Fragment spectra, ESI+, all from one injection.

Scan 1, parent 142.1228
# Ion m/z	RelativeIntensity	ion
60.045	100	C2H6NO+ loss of C6H10
142.123	49	C8H16NO+ precursor
83.086	35	C6H11+ loss of C2H5NO
55.055	14	C4H7+ loss of C4H9NO
Call: Likely formula C8H15NO ([M+H]+, ion C8H16NO+). Observed at 571 s. CE 30.
Candidates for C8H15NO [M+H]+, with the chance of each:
- N-Cyclohexylacetamide, CC(=O)NC1CCCCC1: 0.47
- none of these: 0.53

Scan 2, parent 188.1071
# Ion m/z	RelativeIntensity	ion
173.084	100	C11H11NO+•
188.107	78	C12H14NO+ precursor
145.089	62	C10H11N+•
164.985	18
74.057	9
Call: Composition C12H14NO+; not identified further. Observed at 572 s. CE 30.

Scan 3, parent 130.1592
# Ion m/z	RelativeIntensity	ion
130.159	100	C8H20N+ precursor
74.097	36	C4H12N+ loss of C4H8
57.071	30	C4H9+ loss of C4H11N
88.077	11
89.072	3
112.967	2
72.045	2
Call: Composition C8H20N+; not identified further. Observed at 572 s. CE 30.

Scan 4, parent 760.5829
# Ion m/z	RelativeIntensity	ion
184.074	100	C5H15NO4P+
86.097	46	C5H12N+
125.000	23	C2H6O4P+
60.082	9	C3H10N+
Call: Fragments are those of a phosphatidylcholine. Mass fits PC 34:1, C42H82NO8P, as [M+H]+. Observed at 573 s. CE 30.

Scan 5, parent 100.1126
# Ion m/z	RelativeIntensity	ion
83.086	100	C6H11+ loss of NH3
55.055	54	C4H7+ loss of C2H7N
100.113	24	C6H14N+ precursor
58.030	22
69.034	18
60.045	15
82.066	5
59.050	4
Call: Putatively Cyclohexylamine (C6H13N, [M+H]+): NC1CCCCC1. Observed at 573 s. CE 30.

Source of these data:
Source: Homo sapiens
MS platform: Thermo Q Exactive Orbitrap
Sample metadata: strain: 5637 bladder cancer cell line; material: cultured cells; method: positive mode, reversed phase; time: 24 h; treatment: Hypoxia plus glucose restriction; sample source: 5637 cells
Data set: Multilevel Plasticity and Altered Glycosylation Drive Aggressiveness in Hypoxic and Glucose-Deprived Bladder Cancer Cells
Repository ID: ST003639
